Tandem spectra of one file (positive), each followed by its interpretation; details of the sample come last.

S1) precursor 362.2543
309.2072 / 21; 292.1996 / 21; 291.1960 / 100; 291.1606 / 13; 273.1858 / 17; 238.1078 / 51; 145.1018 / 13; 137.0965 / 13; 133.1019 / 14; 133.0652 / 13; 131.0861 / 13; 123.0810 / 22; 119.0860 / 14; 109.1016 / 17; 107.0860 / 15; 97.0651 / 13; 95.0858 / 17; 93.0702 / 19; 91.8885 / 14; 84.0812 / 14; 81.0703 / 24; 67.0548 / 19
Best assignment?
Main product ions: 309.2072 C18H29O4+, 291.1960 C18H27O3+, 123.0810 C8H11O+, 81.0703 C6H9+. Likely formula C18H32O6 ([M+NH4]+, ion C18H36NO6+). Estimated probability 0.95. Eluted at 3.4 min.

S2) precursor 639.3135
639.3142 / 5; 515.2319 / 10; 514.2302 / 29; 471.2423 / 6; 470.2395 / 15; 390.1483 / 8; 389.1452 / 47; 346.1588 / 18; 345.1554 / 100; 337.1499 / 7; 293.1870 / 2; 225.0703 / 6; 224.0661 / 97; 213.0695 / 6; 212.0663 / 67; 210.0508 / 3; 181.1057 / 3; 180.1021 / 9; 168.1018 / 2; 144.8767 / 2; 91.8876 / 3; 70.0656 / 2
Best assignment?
No confident match or formula. Eluted at 3.4 min.

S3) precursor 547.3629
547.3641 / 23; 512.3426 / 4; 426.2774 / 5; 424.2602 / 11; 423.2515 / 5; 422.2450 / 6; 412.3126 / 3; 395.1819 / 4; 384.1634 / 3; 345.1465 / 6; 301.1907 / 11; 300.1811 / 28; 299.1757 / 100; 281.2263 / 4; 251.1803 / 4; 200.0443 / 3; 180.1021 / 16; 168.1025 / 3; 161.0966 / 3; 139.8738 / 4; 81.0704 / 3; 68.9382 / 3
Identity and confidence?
No annotation. Eluted at 3.7 min.

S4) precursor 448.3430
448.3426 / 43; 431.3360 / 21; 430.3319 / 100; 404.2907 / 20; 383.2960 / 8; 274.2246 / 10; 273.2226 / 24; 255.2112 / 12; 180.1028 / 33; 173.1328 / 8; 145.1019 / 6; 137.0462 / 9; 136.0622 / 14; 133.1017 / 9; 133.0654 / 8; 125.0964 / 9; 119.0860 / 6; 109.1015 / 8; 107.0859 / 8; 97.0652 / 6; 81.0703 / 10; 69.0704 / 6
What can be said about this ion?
Main product ions: 430.3319 C27H44NO3+, 180.1028 C10H14NO2+. Composition C27H46NO4+; not identified further. Estimated probability 0.97. Eluted at 3.8 min.

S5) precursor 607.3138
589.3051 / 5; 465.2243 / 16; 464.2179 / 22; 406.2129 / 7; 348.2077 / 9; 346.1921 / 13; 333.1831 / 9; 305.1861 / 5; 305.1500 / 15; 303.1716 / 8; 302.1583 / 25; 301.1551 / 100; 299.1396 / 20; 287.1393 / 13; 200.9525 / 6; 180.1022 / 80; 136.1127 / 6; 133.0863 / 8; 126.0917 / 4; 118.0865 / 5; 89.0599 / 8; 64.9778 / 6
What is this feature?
Likely formula C33H42N4O7 ([M+H]+, ion C33H43N4O7+). Likely class: Tetrapyrroles and derivatives. Estimated probability 0.92. Eluted at 3.8 min.

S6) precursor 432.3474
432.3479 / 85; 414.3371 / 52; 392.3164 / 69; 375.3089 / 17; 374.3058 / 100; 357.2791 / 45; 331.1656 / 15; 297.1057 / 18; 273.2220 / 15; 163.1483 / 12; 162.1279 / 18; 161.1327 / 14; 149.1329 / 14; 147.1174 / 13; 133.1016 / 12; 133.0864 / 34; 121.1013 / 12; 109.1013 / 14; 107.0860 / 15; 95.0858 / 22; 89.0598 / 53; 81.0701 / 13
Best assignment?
Composition C27H46NO3+; not identified further. Estimated probability 0.91. Eluted at 4.0 min.

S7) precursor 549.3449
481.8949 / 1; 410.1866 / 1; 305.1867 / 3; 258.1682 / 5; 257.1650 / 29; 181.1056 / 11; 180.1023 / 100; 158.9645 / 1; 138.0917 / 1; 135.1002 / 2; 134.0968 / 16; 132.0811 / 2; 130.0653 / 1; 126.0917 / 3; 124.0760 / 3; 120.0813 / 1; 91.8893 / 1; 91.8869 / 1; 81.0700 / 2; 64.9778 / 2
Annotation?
Unknown. Eluted at 4.3 min.

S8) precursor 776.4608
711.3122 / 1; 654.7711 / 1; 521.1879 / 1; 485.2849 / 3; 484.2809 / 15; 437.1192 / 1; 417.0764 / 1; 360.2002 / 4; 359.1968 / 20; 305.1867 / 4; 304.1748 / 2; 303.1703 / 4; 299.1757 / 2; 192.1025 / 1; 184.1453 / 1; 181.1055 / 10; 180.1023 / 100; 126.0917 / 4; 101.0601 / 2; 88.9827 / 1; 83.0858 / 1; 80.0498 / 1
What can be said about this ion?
Unassigned. Eluted at 4.4 min.

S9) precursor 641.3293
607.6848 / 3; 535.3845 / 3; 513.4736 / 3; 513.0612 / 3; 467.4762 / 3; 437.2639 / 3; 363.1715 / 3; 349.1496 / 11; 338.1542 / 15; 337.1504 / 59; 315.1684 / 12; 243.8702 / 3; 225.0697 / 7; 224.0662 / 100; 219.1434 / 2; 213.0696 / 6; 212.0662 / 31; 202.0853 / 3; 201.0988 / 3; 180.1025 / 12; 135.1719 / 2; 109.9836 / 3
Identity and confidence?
Unknown. Eluted at 4.5 min.

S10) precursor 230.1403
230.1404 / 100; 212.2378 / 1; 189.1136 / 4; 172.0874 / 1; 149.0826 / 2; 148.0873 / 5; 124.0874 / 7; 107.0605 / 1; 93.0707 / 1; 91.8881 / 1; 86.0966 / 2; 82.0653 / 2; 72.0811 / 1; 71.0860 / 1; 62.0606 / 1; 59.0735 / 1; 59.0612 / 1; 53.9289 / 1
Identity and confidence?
Fragment formulas: 148.0873 C8H10N3+, 124.0874 C6H10N3+. Composition C12H16N5+; not identified further. Estimated probability 0.99. Eluted at 4.5 min.

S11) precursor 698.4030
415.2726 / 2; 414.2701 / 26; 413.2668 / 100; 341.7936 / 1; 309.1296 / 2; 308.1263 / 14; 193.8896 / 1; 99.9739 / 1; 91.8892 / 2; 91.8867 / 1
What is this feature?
Unassigned. Eluted at 4.7 min.

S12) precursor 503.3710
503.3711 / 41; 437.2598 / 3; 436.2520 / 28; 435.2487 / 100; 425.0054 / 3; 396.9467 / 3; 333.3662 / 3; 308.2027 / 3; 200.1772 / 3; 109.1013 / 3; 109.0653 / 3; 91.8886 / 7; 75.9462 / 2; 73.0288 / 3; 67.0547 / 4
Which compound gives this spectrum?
No annotation. Eluted at 4.7 min.

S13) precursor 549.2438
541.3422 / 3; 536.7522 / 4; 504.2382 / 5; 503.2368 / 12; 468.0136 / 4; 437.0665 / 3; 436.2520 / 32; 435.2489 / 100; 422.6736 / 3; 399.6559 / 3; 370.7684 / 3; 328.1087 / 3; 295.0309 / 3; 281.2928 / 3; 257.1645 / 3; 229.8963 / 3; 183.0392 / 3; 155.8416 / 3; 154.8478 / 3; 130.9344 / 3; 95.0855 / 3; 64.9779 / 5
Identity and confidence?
No confident match or formula. Eluted at 4.7 min.

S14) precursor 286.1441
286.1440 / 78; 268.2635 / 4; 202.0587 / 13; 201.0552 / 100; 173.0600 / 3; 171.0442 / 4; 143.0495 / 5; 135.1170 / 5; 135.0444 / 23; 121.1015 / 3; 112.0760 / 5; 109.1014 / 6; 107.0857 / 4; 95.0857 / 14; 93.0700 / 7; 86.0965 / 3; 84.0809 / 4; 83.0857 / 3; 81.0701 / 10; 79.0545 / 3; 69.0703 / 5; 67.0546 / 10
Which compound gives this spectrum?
Neutral losses: C5H11N (piperidine) to 201.0552. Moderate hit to Piperine, O=C(C=CC=Cc1ccc2c(c1)OCO2)N1CCCCC1; C17H19NO3 as [M+H]+. The formula is firmer than the structure. Eluted at 4.8 min.

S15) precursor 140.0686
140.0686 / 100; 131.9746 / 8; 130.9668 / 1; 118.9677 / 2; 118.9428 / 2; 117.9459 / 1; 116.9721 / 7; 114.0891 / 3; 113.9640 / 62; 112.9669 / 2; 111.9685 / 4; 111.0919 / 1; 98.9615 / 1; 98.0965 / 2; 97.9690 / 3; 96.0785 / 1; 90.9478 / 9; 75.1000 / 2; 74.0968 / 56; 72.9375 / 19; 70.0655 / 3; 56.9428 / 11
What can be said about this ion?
Unknown. Eluted at 5.2 min.

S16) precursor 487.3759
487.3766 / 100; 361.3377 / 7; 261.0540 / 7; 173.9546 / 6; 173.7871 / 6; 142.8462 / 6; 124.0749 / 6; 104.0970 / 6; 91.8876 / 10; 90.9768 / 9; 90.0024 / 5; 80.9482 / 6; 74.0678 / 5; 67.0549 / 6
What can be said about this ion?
Unassigned. Eluted at 5.2 min.

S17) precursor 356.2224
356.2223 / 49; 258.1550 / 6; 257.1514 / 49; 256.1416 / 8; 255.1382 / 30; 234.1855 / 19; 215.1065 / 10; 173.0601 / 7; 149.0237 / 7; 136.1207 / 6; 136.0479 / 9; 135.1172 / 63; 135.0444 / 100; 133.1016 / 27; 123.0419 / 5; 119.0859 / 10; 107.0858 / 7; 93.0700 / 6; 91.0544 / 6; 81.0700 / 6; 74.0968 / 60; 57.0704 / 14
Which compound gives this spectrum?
Composition C22H30NO3+; not identified further. Estimated probability 1.00. Eluted at 5.4 min.

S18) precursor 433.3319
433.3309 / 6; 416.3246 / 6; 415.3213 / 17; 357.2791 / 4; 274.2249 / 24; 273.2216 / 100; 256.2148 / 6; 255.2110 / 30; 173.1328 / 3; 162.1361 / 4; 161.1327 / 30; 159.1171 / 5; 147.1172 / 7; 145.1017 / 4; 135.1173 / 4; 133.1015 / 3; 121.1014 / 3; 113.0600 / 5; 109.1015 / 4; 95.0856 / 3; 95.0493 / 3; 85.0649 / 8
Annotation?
Main product ions: 273.2216 C19H29O+, 255.2110 C19H27+, 161.1327 C12H17+, 85.0649 C5H9O+. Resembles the [M+H]+ spectrum of Tigogenin (CC1CCC2(OC1)OC1CC3C4CCC5CC(O)CCC5(C)C4CCC3(C)C1C2C, m/z 417.3363); the precursor differs by +O. 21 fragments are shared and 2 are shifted. That gives C27H44O4 ([M+H]+). The scaffold is a hypothesis. Eluted at 5.7 min.

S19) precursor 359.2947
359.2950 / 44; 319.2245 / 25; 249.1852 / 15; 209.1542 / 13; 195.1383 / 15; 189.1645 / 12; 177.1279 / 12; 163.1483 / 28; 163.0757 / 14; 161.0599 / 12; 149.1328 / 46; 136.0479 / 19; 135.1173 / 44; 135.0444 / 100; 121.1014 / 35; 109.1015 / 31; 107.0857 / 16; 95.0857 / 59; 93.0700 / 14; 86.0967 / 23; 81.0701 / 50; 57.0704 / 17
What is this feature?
Fragment formulas: 135.0444 C8H7O2+, 95.0857 C7H11+, 81.0701 C6H9+. Precursor ion composition C24H39O2+; no structure assigned. Eluted at 5.8 min.

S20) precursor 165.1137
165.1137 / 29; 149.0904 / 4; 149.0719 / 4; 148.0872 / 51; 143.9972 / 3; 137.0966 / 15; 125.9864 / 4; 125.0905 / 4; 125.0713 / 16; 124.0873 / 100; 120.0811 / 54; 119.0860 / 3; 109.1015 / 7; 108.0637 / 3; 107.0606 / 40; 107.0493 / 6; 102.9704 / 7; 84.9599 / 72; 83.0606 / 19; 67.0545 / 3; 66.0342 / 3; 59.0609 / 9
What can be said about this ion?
Main product ions: 148.0872 C8H10N3+, 124.0873 C6H10N3+, 107.0606 C6H7N2+. Composition C8H13N4+; not identified further. Estimated probability 1.00. Eluted at 5.9 min.

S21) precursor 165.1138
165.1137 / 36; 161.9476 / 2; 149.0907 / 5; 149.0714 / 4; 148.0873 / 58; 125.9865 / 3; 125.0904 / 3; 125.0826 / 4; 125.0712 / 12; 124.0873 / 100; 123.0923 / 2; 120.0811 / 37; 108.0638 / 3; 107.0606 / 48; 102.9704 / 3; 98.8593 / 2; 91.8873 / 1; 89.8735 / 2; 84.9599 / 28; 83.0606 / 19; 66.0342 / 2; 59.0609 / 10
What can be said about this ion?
Fragment formulas: 148.0873 C8H10N3+, 124.0873 C6H10N3+. Composition C8H13N4+; not identified further. Estimated probability 1.00. Eluted at 6.3 min.

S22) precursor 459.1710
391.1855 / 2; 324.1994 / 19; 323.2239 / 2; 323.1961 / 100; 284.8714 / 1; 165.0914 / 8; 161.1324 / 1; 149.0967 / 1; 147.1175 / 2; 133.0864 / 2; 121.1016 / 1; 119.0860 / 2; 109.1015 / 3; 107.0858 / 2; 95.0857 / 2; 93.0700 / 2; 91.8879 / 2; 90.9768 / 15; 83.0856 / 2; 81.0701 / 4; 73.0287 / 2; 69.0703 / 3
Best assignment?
No annotation. Eluted at 6.3 min.

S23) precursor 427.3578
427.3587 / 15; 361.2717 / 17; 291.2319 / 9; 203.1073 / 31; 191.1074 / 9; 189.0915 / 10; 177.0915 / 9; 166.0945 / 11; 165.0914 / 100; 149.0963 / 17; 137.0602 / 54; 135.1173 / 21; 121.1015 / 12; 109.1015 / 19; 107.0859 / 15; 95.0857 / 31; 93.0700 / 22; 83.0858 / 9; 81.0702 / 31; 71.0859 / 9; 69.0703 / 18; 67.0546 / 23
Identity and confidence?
Peaks explained: 165.0914 C10H13O2+, 137.0602 C8H9O2+. Composition C29H47O2+; not identified further. Likely class: Prenol lipids. Estimated probability 0.98. Eluted at 6.3 min.

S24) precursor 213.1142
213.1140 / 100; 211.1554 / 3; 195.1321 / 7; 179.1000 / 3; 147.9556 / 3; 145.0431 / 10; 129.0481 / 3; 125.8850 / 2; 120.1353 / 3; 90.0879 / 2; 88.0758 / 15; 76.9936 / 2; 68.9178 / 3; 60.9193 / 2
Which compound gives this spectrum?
Not annotated. Eluted at 6.4 min.

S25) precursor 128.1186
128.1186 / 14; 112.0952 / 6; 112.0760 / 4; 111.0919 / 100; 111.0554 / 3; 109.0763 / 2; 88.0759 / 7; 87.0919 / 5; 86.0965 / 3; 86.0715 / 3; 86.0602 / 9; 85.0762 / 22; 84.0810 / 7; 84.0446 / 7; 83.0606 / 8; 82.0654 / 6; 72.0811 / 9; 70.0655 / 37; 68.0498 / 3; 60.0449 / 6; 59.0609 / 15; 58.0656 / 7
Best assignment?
Peaks explained: 111.0919 C6H11N2+, 85.0762 C4H9N2+, 70.0655 C4H8N+, 59.0609 C2H7N2+. Composition C6H14N3+; not identified further. Estimated probability 1.00. Eluted at 6.6 min.
Structure candidates for C6H13N3 [M+H]+, most likely first: 10% 2-(2-methyl-4,5-dihydroimidazol-1-yl)ethanamine, CC1=NCCN1CCN; 90% other

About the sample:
Source: Homo sapiens
Mass spectrometer: Q Exactive
Preparation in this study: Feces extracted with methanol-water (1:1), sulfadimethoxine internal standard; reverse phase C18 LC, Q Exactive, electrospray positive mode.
This injection: treatment: vegan diet; material form: aqueous; extract: methanol-water (1:1); method: Q Exactive, C18 reverse phase, positive mode; material: feces
Title: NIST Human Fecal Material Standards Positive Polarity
